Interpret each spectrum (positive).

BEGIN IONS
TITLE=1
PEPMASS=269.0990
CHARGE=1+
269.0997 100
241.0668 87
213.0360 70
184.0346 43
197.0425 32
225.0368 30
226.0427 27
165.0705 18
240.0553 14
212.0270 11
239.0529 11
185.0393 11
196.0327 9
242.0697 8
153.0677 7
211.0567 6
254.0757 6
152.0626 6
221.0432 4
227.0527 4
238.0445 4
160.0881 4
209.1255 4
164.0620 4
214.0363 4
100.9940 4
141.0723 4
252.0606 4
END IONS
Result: Formula C17H16OS, ion [M+H]+. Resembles 2,4-Diethyl-thioxanthen-9-one (CCc1cc(CC)c2sc3ccccc3c(=O)c2c1) but not peak for peak; possibly an isomer. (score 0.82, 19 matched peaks). RT = 815 s Collision energy 15.
Annotated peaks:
197.0425 = C13H9S+ (C4H8O lost)
211.0567 = C14H11S+ (C3H6O lost)
213.0360 = C13H9OS+ (C4H8 lost)
225.0368 = C14H9OS+ (C3H8 lost)
227.0527 = C14H11OS+ (C3H6 lost)
239.0529 = C15H11OS+ (C2H6 lost)
241.0668 = C15H13OS+ (C2H4 lost)
269.0997 = precursor

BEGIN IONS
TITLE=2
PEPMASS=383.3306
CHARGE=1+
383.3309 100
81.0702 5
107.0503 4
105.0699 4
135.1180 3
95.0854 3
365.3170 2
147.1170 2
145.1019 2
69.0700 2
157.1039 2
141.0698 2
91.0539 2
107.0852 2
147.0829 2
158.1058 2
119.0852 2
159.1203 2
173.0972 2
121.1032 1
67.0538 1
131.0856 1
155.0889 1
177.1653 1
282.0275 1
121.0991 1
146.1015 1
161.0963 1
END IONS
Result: Ion formula probably C27H43O+. RT = 812 s Collision energy 15.
Annotated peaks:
67.0538 = C5H7+
69.0700 = C5H9+
81.0702 = C6H9+
91.0539 = C7H7+
95.0854 = C7H11+
105.0699 = C8H9+
107.0503 = C7H7O+
107.0852 = C8H11+
119.0852 = C9H11+
121.0991 = C9H13+
131.0856 = C10H11+
135.1180 = C10H15+
141.0698 = C11H9+
145.1019 = C11H13+
147.1170 = C11H15+
161.0963 = C11H13O+
173.0972 = C12H13O+
365.3170 = C27H41+ (H2O lost)
383.3309 = precursor

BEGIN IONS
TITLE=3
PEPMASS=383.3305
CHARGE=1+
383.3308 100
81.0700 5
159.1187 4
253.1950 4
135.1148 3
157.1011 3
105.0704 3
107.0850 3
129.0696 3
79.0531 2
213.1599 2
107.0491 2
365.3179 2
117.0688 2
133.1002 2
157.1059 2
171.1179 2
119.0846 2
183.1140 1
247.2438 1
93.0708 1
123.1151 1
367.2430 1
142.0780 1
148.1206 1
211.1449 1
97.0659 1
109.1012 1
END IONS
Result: Composition C27H43O+; not identified further. Class: Steroids and steroid derivatives. RT = 808 s Collision energy 15.
Structure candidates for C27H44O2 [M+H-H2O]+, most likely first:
22-Hydroxyvitamin D3, C=C1CCC(O)CC1=CC=C1CCCC2(C)C1CCC2C(C)C(O)CCC(C)C (0.06)
alfacalcidol, C=C1C(=CC=C2CCCC3(C)C2CCC3C(C)CCCC(C)C)CC(O)CC1O (0.06)
C=C1CCC(O)CC1=CC=C1CCCC2(C)C1CCC2(O)C(C)CCCC(C)C (0.05)
20S-hydroxycholecalciferol, C=C1CCC(O)CC1=CC=C1CCCC2(C)C1CCC2C(C)(O)CCCC(C)C (0.04)
C=C1C(=CC=C2CCCC3(C)C2CCC3C(C)CCCC(C)C)CCC(O)C1O (0.04)
none of these (0.75)
Annotated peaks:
79.0531 = C6H7+
81.0700 = C6H9+
93.0708 = C7H9+
97.0659 = C6H9O+
105.0704 = C8H9+
107.0491 = C7H7O+
107.0850 = C8H11+
109.1012 = C8H13+
117.0688 = C9H9+
119.0846 = C9H11+
123.1151 = C9H15+
129.0696 = C10H9+
133.1002 = C10H13+
135.1148 = C10H15+
157.1011 = C12H13+
171.1179 = C13H15+
183.1140 = C14H15+
211.1449 = C16H19+ (C11H24O lost)
247.2438 = C18H31+ (C9H12O lost)
253.1950 = C19H25+ (C8H18O lost)
365.3179 = C27H41+ (H2O lost)
383.3308 = precursor

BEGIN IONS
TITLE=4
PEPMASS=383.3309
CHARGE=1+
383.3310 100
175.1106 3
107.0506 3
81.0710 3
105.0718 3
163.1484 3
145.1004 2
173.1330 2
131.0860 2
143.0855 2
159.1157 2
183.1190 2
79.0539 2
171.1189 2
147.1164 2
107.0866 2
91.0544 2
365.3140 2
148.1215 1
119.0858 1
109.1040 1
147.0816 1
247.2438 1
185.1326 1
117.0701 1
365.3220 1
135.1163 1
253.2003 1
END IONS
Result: Composition C27H43O+; not identified further. RT = 814 s Collision energy 15.
Structure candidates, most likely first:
cholest-5-ene-3beta,7alpha,26-triol, CC(CO)CCCC(C)C1CCC2C3C(O)C=C4CC(O)CCC4(C)C3CCC12C as [M+H-2H2O]+ (0.08)
7-dehydrodesmosterol, CC(C)=CCCC(C)C1CCC2C3=CC=C4CC(O)CCC4(C)C3CCC21C as [M+H]+ (0.08)
CC=C(C)CCC(C)C1CCC2C3=CC=C4CC(O)CCC4(C)C3CCC21C as [M+H]+ (0.04)
none of these (0.80)
Annotated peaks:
79.0539 = C6H7+
81.0710 = C6H9+
91.0544 = C7H7+
107.0866 = C8H11+
117.0701 = C9H9+
119.0858 = C9H11+
131.0860 = C10H11+
135.1163 = C10H15+
143.0855 = C11H11+
145.1004 = C11H13+
147.0816 = C10H11O+
147.1164 = C11H15+
159.1157 = C12H15+
163.1484 = C12H19+
173.1330 = C13H17+
175.1106 = C12H15O+
185.1326 = C14H17+ (C13H26O lost)
247.2438 = C18H31+ (C9H12O lost)
365.3220 = C27H41+ (H2O lost)
383.3310 = precursor

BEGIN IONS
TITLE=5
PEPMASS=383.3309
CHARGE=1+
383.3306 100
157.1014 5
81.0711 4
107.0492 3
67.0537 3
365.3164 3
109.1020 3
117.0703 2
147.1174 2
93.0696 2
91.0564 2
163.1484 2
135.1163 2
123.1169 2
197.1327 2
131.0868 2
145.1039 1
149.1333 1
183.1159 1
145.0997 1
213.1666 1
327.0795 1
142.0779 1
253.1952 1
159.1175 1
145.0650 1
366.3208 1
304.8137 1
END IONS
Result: Ion formula probably C27H43O+. RT = 813 s Collision energy 15.
Structure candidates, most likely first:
Cholest-4,6-Dien-3-One, CC(C)CCCC(C)C1CCC2C3C=CC4=CC(=O)CCC4(C)C3CCC12C as [M+H]+ (0.15)
CC(C)CCCC(C)C1CCC2C3=CC(=O)C45CC4CCC5(C)C3CCC21C as [M+H]+ (0.11)
3,5-cholestadien-7-one, CC(C)CCCC(C)C1CCC2C3C(=O)C=C4C=CCCC4(C)C3CCC12C as [M+H]+ (0.11)
CC(C)CCCC(C)C1CCC2C3CC(=O)C4=CC=CCC4(C)C3CCC12C as [M+H]+ (0.07)
alfacalcidol, C=C1C(=CC=C2CCCC3(C)C2CCC3C(C)CCCC(C)C)CC(O)CC1O as [M+H-H2O]+ (0.06)
none of these (0.50)
Annotated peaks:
67.0537 = C5H7+
81.0711 = C6H9+
93.0696 = C7H9+
107.0492 = C7H7O+
109.1020 = C8H13+
117.0703 = C9H9+
123.1169 = C9H15+
131.0868 = C10H11+
135.1163 = C10H15+
145.0650 = C10H9O+
145.0997 = C11H13+
147.1174 = C11H15+
149.1333 = C11H17+
157.1014 = C12H13+
159.1175 = C12H15+
163.1484 = C12H19+
183.1159 = C14H15+
197.1327 = C15H17+ (C12H26O lost)
253.1952 = C19H25+ (C8H18O lost)
365.3164 = C27H41+ (H2O lost)
383.3306 = precursor

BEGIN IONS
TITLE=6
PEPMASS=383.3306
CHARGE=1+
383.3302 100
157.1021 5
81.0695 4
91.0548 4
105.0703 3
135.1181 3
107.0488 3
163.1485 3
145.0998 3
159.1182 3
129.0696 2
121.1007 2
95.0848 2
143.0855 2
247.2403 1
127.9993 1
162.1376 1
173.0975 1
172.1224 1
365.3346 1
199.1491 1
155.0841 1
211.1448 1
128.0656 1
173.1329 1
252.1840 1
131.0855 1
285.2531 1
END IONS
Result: Composition C27H43O+; not identified further. RT = 811 s Collision energy 15.
Annotated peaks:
81.0695 = C6H9+
91.0548 = C7H7+
95.0848 = C7H11+
105.0703 = C8H9+
107.0488 = C7H7O+
121.1007 = C9H13+
129.0696 = C10H9+
131.0855 = C10H11+
135.1181 = C10H15+
143.0855 = C11H11+
145.0998 = C11H13+
155.0841 = C12H11+
157.1021 = C12H13+
163.1485 = C12H19+
173.1329 = C13H17+
199.1491 = C15H19+ (C12H24O lost)
211.1448 = C16H19+ (C11H24O lost)
247.2403 = C18H31+ (C9H12O lost)
285.2531 = C21H33+ (C6H10O lost)
383.3302 = precursor

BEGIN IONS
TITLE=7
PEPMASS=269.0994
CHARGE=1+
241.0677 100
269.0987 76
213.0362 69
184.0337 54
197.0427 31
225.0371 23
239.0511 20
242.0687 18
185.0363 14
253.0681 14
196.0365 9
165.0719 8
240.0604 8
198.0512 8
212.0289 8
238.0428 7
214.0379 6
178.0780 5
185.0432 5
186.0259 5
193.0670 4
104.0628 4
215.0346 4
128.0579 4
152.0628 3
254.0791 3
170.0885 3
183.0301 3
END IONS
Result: [M+H]+ of C17H16OS. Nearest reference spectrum 2,4-Diethyl-thioxanthen-9-one, c12ccccc1c(=O)c1cc(CC)cc(CC)c1s2; the fit is partial, so an isomer is as likely. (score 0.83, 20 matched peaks). RT = 811 s Collision energy 15.
Annotated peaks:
185.0432 = C12H9S+ (C5H8O lost)
193.0670 = C11H13OS+ (C6H4 lost)
197.0427 = C13H9S+ (C4H8O lost)
213.0362 = C13H9OS+ (C4H8 lost)
225.0371 = C14H9OS+ (C3H8 lost)
239.0511 = C15H11OS+ (C2H6 lost)
241.0677 = C15H13OS+ (C2H4 lost)
253.0681 = C16H13OS+ (CH4 lost)
269.0987 = precursor

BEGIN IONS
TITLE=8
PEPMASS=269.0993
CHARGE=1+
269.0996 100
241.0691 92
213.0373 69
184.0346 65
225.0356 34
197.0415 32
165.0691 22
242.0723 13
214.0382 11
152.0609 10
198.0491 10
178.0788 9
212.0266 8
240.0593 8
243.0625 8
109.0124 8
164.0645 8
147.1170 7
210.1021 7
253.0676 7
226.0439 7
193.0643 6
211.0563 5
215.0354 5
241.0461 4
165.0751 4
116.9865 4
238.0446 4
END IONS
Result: Level 3: C17H16OS | [M+H]+ | 2,4-Diethyl-thioxanthen-9-one or isomer | CCc1cc(CC)c2sc3ccccc3c(=O)c2c1. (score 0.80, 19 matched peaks). RT = 813 s Collision energy 15.
Annotated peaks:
193.0643 = C14H9O+ (C3H8S lost)
197.0415 = C13H9S+ (C4H8O lost)
211.0563 = C14H11S+ (C3H6O lost)
213.0373 = C13H9OS+ (C4H8 lost)
225.0356 = C14H9OS+ (C3H8 lost)
241.0691 = C15H13OS+ (C2H4 lost)
253.0676 = C16H13OS+ (CH4 lost)
269.0996 = precursor

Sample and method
Instrument: Waters SYNAPT G2-S
